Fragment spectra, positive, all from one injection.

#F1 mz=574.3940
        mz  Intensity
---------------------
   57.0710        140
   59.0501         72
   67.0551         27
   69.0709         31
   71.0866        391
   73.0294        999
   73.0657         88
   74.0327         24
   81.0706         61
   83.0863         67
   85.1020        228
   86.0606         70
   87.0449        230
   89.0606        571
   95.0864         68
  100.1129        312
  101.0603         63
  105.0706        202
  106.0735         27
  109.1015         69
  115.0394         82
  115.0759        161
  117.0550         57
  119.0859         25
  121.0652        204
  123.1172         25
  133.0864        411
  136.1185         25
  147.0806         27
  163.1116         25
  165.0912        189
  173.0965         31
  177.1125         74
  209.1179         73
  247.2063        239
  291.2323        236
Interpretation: The ion is C30H56NO9+. Estimated probability 0.91. Retention 986 s.
Fragment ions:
  291.2323 = C19H31O2+
  247.2063 = C17H27O+
  209.1179 = C12H17O3+
  177.1125 = C8H17O4+
  165.0912 = C10H13O2+
  133.0864 = C6H13O3+
  121.0652 = C8H9O+
  117.0550 = C5H9O3+
  115.0759 = C6H11O2+
  115.0394 = C5H7O3+
  109.1015 = C8H13+
  105.0706 = C8H9+
  101.0603 = C5H9O2+
  95.0864 = C7H11+
  89.0606 = C4H9O2+
  87.0449 = C4H7O2+
  85.1020 = C6H13+
  83.0863 = C6H11+
  81.0706 = C6H9+
  73.0657 = C4H9O+
  73.0294 = C3H5O2+
  71.0866 = C5H11+
  59.0501 = C3H7O+
  57.0710 = C4H9+

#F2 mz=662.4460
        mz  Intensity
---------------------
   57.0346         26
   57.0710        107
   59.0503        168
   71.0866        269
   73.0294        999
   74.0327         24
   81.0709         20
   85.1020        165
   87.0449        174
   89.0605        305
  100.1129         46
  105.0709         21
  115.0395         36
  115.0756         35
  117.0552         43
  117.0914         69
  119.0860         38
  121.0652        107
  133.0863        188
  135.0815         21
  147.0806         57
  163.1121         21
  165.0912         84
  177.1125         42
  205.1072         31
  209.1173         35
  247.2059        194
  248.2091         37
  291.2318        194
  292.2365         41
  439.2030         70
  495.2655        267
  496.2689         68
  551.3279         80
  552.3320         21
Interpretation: Ion C34H64NO11+, likely [M+NH4]+ of C34H60O11; structure open. Likely class: Benzene and substituted derivatives. Estimated probability 0.98. Retention 987 s.
Fragment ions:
  291.2318 = C19H31O2+
  247.2059 = C17H27O+
  177.1125 = C8H17O4+
  165.0912 = C10H13O2+
  147.0806 = C10H11O+
  133.0863 = C6H13O3+
  121.0652 = C8H9O+
  117.0914 = C6H13O2+
  117.0552 = C5H9O3+
  89.0605 = C4H9O2+
  87.0449 = C4H7O2+
  85.1020 = C6H13+
  73.0294 = C3H5O2+
  71.0866 = C5H11+
  59.0503 = C3H7O+
  57.0710 = C4H9+
Structure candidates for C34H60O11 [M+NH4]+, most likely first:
  0.18 CCCCCCCCCc1ccc(OCCOCCOCCOCCOCCOCCOCCOCCOCCC(=O)O)cc1
  0.07 CCCCCCCCCc1ccc(OCCOCCOCCOCCOCCOCCOCCOCCOCC(=O)OC)cc1
  0.03 CCCCCCCCCc1ccc(OCCOCCOCCOCCOCCOCCOCCOCCOCCOC=O)cc1 (in silico)
  0.72 something else

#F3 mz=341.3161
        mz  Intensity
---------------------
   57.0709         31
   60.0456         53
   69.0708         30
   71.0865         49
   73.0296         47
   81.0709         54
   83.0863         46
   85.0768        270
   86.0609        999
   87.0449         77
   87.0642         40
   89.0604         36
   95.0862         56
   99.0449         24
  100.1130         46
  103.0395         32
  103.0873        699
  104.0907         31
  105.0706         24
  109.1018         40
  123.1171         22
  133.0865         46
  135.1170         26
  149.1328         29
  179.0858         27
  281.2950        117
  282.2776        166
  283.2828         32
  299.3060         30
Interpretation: Ion C20H41N2O2+, likely [M+H]+ of C20H40N2O2; structure open. Estimated probability 0.95. Retention 987 s.
Fragment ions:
  281.2950 = C18H37N2+
  103.0873 = C4H11N2O+
  100.1130 = C6H14N+
  95.0862 = C7H11+
  87.0449 = C4H7O2+
  86.0609 = C4H8NO+
  85.0768 = C4H9N2+
  83.0863 = C6H11+
  81.0709 = C6H9+
  73.0296 = C3H5O2+
  71.0865 = C5H11+
Structure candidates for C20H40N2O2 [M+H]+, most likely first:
  0.20 CCCCCCCCCCCCCCCC(=O)NCCNC(C)=O (in silico)
  0.80 something else

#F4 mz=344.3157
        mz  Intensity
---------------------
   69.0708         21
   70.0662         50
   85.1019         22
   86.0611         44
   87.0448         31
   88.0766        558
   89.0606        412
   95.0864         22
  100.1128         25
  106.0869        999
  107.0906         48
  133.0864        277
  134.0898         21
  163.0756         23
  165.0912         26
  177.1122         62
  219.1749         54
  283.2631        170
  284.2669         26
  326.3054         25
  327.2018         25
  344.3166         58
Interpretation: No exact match. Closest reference: Lauryl diethanolamide, CCCCCCCCCCCC(=O)N(CCO)CCO ([M+H]+ 288.2533), shifted by +56.0626 (+C4H8). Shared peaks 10, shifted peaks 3. Ion C20H42NO3+, neutral C20H41NO3. The link is tentative. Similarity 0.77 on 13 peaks. Retention 990 s.
Fragment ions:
  344.3166 = C20H42NO3+ (precursor)
  326.3054 = C20H40NO2+
  283.2631 = C18H35O2+
  106.0869 = C4H12NO2+
  95.0864 = C7H11+
  88.0766 = C4H10NO+
  85.1019 = C6H13+
  70.0662 = C4H8N+

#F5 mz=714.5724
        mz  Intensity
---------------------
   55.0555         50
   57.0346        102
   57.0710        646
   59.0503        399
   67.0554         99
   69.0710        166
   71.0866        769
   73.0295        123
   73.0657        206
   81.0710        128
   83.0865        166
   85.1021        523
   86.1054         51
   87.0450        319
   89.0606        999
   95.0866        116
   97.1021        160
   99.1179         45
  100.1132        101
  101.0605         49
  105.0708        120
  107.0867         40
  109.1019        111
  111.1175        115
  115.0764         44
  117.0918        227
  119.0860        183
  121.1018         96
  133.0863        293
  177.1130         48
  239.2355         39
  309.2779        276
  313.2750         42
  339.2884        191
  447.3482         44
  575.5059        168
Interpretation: Ion C37H80NO11+, likely [M+NH4]+ of C37H76O11; structure open. Likely class: Organooxygen compounds. Estimated probability 0.96. Retention 994 s.
Fragment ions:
  313.2750 = C19H37O3+
  121.1018 = C9H13+
  119.0860 = C9H11+
  117.0918 = C6H13O2+
  115.0764 = C6H11O2+
  111.1175 = C8H15+
  109.1019 = C8H13+
  107.0867 = C8H11+
  105.0708 = C8H9+
  101.0605 = C5H9O2+
  99.1179 = C7H15+
  97.1021 = C7H13+
  95.0866 = C7H11+
  87.0450 = C4H7O2+
  85.1021 = C6H13+
  83.0865 = C6H11+
  81.0710 = C6H9+
  73.0657 = C4H9O+
  73.0295 = C3H5O2+
  71.0866 = C5H11+
  69.0710 = C5H9+
  67.0554 = C5H7+
  59.0503 = C3H7O+
  57.0710 = C4H9+
  57.0346 = C3H5O+
Structure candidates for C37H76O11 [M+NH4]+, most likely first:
  0.10 CCCCCCCCCCCCCCCCCOCCOCCOCCOCCOCCOCCOCCOCCOCCOCCO
  0.90 something else

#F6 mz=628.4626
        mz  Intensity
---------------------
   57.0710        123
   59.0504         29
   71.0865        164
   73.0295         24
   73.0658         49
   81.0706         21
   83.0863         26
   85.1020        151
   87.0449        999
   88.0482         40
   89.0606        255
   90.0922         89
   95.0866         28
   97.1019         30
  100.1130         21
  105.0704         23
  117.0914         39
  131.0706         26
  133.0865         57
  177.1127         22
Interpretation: Ion C31H66NO11+, likely [M+NH4]+ of C31H62O11; structure open. Estimated probability 0.96. Retention 999 s.
Fragment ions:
  133.0865 = C6H13O3+
  89.0606 = C4H9O2+
  87.0449 = C4H7O2+
  85.1020 = C6H13+
  73.0658 = C4H9O+
  71.0865 = C5H11+
  57.0710 = C4H9+

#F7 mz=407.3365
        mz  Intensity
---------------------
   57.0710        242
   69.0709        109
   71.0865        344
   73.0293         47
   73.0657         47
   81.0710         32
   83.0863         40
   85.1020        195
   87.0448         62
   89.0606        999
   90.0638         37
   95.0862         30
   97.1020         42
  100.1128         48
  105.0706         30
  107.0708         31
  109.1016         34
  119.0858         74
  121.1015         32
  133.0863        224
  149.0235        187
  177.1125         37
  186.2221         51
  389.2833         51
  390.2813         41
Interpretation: Formula C22H46O6, ion [M+H]+. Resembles Laureth-5 (CCCCCCCCCCCCOCCOCCOCCOCCOCCO) but not peak for peak; possibly an isomer. The spectrum does not place double bonds or branches. Class: Organic oxygen compounds > Organooxygen compounds. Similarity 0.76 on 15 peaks. Retention 1000 s.
Fragment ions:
  97.1020 = C7H13+
  87.0448 = C4H7O2+
  85.1020 = C6H13+
  83.0863 = C6H11+
  73.0657 = C4H9O+
  71.0865 = C5H11+
  69.0709 = C5H9+
  57.0710 = C4H9+

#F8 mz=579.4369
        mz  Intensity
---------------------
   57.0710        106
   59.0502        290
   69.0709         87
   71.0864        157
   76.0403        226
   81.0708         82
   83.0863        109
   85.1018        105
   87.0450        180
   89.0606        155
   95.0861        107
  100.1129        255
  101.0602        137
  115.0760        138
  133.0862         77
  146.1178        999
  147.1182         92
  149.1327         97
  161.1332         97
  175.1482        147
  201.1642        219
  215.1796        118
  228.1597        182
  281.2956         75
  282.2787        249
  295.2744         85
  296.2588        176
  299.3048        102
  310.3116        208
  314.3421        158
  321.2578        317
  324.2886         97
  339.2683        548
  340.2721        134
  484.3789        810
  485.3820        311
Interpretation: Ion C33H59N2O6+, likely [M+NH4]+ of C33H55NO6; structure open. Likely class: Steroids and steroid derivatives. Estimated probability 0.91. Retention 1001 s.
Fragment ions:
  484.3789 = C31H50NO3+
  314.3421 = C20H44NO+
  310.3116 = C20H40NO+
  296.2588 = C18H34NO2+
  295.2744 = C18H35N2O+
  282.2787 = C18H36NO+
  281.2956 = C18H37N2+
  228.1597 = C12H22NO3+
  215.1796 = C16H23+
  201.1642 = C15H21+
  175.1482 = C13H19+
  161.1332 = C12H17+
  149.1327 = C11H17+
  146.1178 = C7H16NO2+
  115.0760 = C6H11O2+
  101.0602 = C5H9O2+
  100.1129 = C6H14N+
  95.0861 = C7H11+
  87.0450 = C4H7O2+
  85.1018 = C6H13+
  83.0863 = C6H11+
  81.0708 = C6H9+
  76.0403 = C2H6NO2+
  71.0864 = C5H11+
  69.0709 = C5H9+
  59.0502 = C3H7O+
  57.0710 = C4H9+

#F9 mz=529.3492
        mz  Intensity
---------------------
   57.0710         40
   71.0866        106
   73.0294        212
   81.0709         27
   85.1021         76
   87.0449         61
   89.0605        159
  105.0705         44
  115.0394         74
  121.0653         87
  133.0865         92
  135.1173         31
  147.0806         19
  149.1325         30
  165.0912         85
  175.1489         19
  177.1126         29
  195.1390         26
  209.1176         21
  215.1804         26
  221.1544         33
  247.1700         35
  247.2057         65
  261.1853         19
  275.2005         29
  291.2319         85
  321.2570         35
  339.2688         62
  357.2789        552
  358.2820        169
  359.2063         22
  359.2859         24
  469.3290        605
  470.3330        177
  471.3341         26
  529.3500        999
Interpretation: Ion C30H50NaO6+, likely [M+Na]+ of C30H50O6; structure open. Estimated probability 0.92. Retention 1002 s.
Fragment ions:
  529.3500 = C30H50NaO6+ (precursor)
  469.3290 = C28H46NaO4+
  339.2688 = C24H35O+
  291.2319 = C19H31O2+
  275.2005 = C18H27O2+
  247.2057 = C17H27O+
  247.1700 = C16H23O2+
  221.1544 = C14H21O2+
  215.1804 = C16H23+
  195.1390 = C12H19O2+
  165.0912 = C10H13O2+
  149.1325 = C11H17+
  135.1173 = C10H15+
  121.0653 = C8H9O+
  115.0394 = C5H7O3+
  105.0705 = C8H9+
  87.0449 = C4H7O2+
  85.1021 = C6H13+
  81.0709 = C6H9+
  73.0294 = C3H5O2+
  71.0866 = C5H11+
  57.0710 = C4H9+

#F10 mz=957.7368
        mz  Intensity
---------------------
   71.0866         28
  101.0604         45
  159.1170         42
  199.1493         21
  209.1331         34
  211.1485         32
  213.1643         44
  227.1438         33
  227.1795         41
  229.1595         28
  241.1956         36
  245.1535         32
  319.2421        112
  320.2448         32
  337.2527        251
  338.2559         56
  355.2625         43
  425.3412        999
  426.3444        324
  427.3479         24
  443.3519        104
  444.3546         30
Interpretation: The ion is C58H101O10+. Likely class: Steroids and steroid derivatives. Estimated probability 0.94. Retention 1006 s.
Fragment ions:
  443.3519 = C29H47O3+
  425.3412 = C29H45O2+
  355.2625 = C24H35O2+
  337.2527 = C24H33O+
  319.2421 = C24H31+
  227.1795 = C17H23+
  213.1643 = C16H21+
  159.1170 = C12H15+
  101.0604 = C5H9O2+

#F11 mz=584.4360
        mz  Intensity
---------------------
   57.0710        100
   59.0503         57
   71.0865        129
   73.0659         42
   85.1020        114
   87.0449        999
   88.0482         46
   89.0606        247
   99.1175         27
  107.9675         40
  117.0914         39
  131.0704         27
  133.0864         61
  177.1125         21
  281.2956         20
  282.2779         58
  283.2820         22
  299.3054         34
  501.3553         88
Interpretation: Ion C29H62NO10+, likely [M+NH4]+ of C29H58O10; structure open. Estimated probability 0.97. Retention 1006 s.
Fragment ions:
  133.0864 = C6H13O3+
  89.0606 = C4H9O2+
  87.0449 = C4H7O2+
  85.1020 = C6H13+
  73.0659 = C4H9O+
  71.0865 = C5H11+
  59.0503 = C3H7O+
  57.0710 = C4H9+
Structure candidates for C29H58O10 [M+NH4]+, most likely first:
  0.09 CCCCCCCCCCCOCCOCCOCCOCCOCCOCCOCCOCCC(=O)OC (in silico)
  0.06 CCCCCCCCCCCOCCOCCOCCOCCOCCOCCOCCOCCOC(C)=O (in silico)
  0.85 something else

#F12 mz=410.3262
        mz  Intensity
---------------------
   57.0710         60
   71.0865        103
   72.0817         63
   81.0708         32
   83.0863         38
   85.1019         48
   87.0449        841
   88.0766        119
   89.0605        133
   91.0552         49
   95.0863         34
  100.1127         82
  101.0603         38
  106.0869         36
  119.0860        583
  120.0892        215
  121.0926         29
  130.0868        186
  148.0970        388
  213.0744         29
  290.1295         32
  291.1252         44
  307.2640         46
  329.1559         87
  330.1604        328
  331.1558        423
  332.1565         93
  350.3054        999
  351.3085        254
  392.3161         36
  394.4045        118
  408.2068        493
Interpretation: Ion C24H44NO4+, likely [M+H]+ of C24H43NO4; structure open. Likely class: Fatty Acyls. Estimated probability 0.96. Retention 1007 s.
Fragment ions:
  350.3054 = C22H40NO2+
  307.2640 = C20H35O2+
  148.0970 = C6H14NO3+
  130.0868 = C6H12NO2+
  119.0860 = C9H11+
  100.1127 = C6H14N+
  91.0552 = C7H7+
  88.0766 = C4H10NO+
  87.0449 = C4H7O2+
  85.1019 = C6H13+
  72.0817 = C4H10N+
  71.0865 = C5H11+
  57.0710 = C4H9+
Structure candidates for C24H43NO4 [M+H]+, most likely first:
  0.16 CCCCCC=CCC=CCCCCCCCC(=O)N(CCO)CCOC(C)=O (in silico)
  0.84 something else

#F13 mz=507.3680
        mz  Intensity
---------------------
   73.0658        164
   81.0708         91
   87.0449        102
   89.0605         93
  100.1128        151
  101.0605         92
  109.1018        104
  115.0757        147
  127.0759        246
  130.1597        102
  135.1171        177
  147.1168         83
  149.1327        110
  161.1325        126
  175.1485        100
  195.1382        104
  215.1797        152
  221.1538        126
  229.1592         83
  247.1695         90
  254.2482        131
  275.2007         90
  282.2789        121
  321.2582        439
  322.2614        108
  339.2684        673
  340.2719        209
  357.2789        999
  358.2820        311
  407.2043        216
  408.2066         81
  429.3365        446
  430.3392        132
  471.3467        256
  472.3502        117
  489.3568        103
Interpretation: Ion C30H51O6+, likely [M+H]+ of C30H50O6; structure open. Likely class: Steroids and steroid derivatives. Estimated probability 0.92. Retention 1008 s.
Fragment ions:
  489.3568 = C30H49O5+
  471.3467 = C30H47O4+
  429.3365 = C28H45O3+
  357.2789 = C24H37O2+
  275.2007 = C18H27O2+
  247.1695 = C16H23O2+
  229.1592 = C16H21O+
  221.1538 = C14H21O2+
  215.1797 = C16H23+
  195.1382 = C12H19O2+
  175.1485 = C13H19+
  161.1325 = C12H17+
  149.1327 = C11H17+
  147.1168 = C11H15+
  135.1171 = C10H15+
  127.0759 = C7H11O2+
  115.0757 = C6H11O2+
  109.1018 = C8H13+
  101.0605 = C5H9O2+
  87.0449 = C4H7O2+
  81.0708 = C6H9+
  73.0658 = C4H9O+

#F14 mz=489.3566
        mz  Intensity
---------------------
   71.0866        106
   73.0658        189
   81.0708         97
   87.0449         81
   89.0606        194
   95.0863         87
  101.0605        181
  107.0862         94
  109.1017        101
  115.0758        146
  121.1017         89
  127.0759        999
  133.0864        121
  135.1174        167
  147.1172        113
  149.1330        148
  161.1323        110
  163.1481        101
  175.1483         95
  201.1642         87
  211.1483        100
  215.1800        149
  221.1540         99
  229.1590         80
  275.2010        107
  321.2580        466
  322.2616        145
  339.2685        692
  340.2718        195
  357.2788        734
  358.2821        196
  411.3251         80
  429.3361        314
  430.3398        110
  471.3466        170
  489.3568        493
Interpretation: The ion is C30H49O5+. Likely class: Steroids and steroid derivatives. Estimated probability 1.00. Retention 1009 s.
Fragment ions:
  489.3568 = C30H49O5+ (precursor)
  471.3466 = C30H47O4+
  429.3361 = C28H45O3+
  411.3251 = C28H43O2+
  357.2788 = C24H37O2+
  339.2685 = C24H35O+
  275.2010 = C18H27O2+
  229.1590 = C16H21O+
  221.1540 = C14H21O2+
  215.1800 = C16H23+
  211.1483 = C16H19+
  201.1642 = C15H21+
  175.1483 = C13H19+
  163.1481 = C12H19+
  161.1323 = C12H17+
  149.1330 = C11H17+
  147.1172 = C11H15+
  135.1174 = C10H15+
  127.0759 = C7H11O2+
  121.1017 = C9H13+
  115.0758 = C6H11O2+
  109.1017 = C8H13+
  107.0862 = C8H11+
  101.0605 = C5H9O2+
  95.0863 = C7H11+
  87.0449 = C4H7O2+
  81.0708 = C6H9+
  73.0658 = C4H9O+
  71.0866 = C5H11+

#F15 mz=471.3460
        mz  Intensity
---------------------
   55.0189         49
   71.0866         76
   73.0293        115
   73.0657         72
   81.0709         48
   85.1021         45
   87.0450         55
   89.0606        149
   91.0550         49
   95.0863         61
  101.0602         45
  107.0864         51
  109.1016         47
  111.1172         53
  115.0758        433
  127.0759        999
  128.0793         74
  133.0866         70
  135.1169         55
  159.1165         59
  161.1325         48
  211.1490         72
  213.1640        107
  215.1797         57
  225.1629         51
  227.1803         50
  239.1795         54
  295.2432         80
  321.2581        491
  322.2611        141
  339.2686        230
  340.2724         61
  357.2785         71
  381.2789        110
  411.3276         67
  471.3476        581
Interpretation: The ion is C30H47O4+. Estimated probability 0.93. Retention 1009 s.
Fragment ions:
  471.3476 = C30H47O4+ (precursor)
  411.3276 = C28H43O2+
  381.2789 = C26H37O2+
  357.2785 = C24H37O2+
  339.2686 = C24H35O+
  321.2581 = C24H33+
  295.2432 = C22H31+
  239.1795 = C18H23+
  227.1803 = C17H23+
  215.1797 = C16H23+
  213.1640 = C16H21+
  211.1490 = C16H19+
  161.1325 = C12H17+
  159.1165 = C12H15+
  135.1169 = C10H15+
  127.0759 = C7H11O2+
  115.0758 = C6H11O2+
  111.1172 = C8H15+
  109.1016 = C8H13+
  107.0864 = C8H11+
  101.0602 = C5H9O2+
  95.0863 = C7H11+
  91.0550 = C7H7+
  87.0450 = C4H7O2+
  85.1021 = C6H13+
  81.0709 = C6H9+
  73.0657 = C4H9O+
  73.0293 = C3H5O2+
  71.0866 = C5H11+
  55.0189 = C3H3O+

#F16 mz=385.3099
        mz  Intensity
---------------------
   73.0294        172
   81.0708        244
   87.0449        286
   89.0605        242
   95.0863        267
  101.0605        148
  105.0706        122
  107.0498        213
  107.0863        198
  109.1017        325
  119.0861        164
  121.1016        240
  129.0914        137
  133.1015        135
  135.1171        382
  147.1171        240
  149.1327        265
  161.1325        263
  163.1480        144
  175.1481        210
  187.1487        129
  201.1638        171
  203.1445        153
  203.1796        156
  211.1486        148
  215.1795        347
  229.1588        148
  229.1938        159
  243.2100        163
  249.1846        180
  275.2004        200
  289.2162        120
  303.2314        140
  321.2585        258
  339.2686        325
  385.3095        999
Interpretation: The ion is C26H41O2+. Likely class: Steroids and steroid derivatives. Estimated probability 1.00. Retention 1009 s.
Fragment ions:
  385.3095 = C26H41O2+ (precursor)
  339.2686 = C24H35O+
  321.2585 = C24H33+
  303.2314 = C20H31O2+
  289.2162 = C19H29O2+
  275.2004 = C18H27O2+
  249.1846 = C16H25O2+
  229.1588 = C16H21O+
  215.1795 = C16H23+
  211.1486 = C16H19+
  203.1796 = C15H23+
  203.1445 = C14H19O+
  201.1638 = C15H21+
  187.1487 = C14H19+
  175.1481 = C13H19+
  163.1480 = C12H19+
  161.1325 = C12H17+
  149.1327 = C11H17+
  147.1171 = C11H15+
  135.1171 = C10H15+
  133.1015 = C10H13+
  129.0914 = C7H13O2+
  121.1016 = C9H13+
  119.0861 = C9H11+
  109.1017 = C8H13+
  107.0863 = C8H11+
  107.0498 = C7H7O+
  105.0706 = C8H9+
  101.0605 = C5H9O2+
  95.0863 = C7H11+
  87.0449 = C4H7O2+
  81.0708 = C6H9+
  73.0294 = C3H5O2+

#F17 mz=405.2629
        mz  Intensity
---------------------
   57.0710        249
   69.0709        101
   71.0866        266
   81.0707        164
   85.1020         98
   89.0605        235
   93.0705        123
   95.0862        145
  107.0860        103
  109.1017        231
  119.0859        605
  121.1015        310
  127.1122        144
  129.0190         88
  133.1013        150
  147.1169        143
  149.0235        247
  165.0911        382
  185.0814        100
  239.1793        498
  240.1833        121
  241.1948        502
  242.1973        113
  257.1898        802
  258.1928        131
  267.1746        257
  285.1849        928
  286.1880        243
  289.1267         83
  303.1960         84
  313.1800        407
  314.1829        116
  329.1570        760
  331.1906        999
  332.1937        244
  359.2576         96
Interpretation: Ion C24H37O5+, likely [M+H]+ of C24H36O5; structure open. Estimated probability 0.99. Retention 1013 s.
Fragment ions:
  359.2576 = C23H35O3+
  331.1906 = C20H27O4+
  303.1960 = C19H27O3+
  285.1849 = C19H25O2+
  257.1898 = C18H25O+
  241.1948 = C18H25+
  239.1793 = C18H23+
  185.0814 = C9H13O4+
  165.0911 = C10H13O2+
  149.0235 = C8H5O3+
  147.1169 = C11H15+
  133.1013 = C10H13+
  129.0190 = C5H5O4+
  127.1122 = C8H15O+
  121.1015 = C9H13+
  119.0859 = C9H11+
  109.1017 = C8H13+
  107.0860 = C8H11+
  95.0862 = C7H11+
  93.0705 = C7H9+
  85.1020 = C6H13+
  81.0707 = C6H9+
  71.0866 = C5H11+
  69.0709 = C5H9+

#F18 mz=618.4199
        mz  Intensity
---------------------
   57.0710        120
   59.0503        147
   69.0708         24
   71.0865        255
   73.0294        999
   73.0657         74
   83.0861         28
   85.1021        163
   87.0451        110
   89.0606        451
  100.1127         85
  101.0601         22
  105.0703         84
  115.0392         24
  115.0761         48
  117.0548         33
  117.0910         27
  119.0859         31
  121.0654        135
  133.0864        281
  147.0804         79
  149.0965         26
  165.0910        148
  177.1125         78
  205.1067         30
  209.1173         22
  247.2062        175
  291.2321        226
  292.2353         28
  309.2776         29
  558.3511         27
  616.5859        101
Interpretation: Ion formula probably C32H60NO10+. Estimated probability 0.63. Retention 1014 s.
Fragment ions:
  291.2321 = C19H31O2+
  247.2062 = C17H27O+
  177.1125 = C8H17O4+
  165.0910 = C10H13O2+
  147.0804 = C10H11O+
  133.0864 = C6H13O3+
  121.0654 = C8H9O+
  115.0761 = C6H11O2+
  105.0703 = C8H9+
  89.0606 = C4H9O2+
  87.0451 = C4H7O2+
  85.1021 = C6H13+
  73.0657 = C4H9O+
  73.0294 = C3H5O2+
  71.0865 = C5H11+
  59.0503 = C3H7O+
  57.0710 = C4H9+

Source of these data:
Species: Fusarium fujikuroi
Acquired on: Q Exactive
Study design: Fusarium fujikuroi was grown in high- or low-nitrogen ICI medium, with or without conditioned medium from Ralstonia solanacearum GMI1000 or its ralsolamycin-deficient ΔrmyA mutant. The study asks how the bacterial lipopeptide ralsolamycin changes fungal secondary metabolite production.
Medium: low-nitrogen ICI medium (6 mM NH4NO3)
Material: culture extract
Treatment: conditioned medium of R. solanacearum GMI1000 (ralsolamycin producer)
Title: Fusarium
Tags: Co-Culture 10% ICI 100% ICI
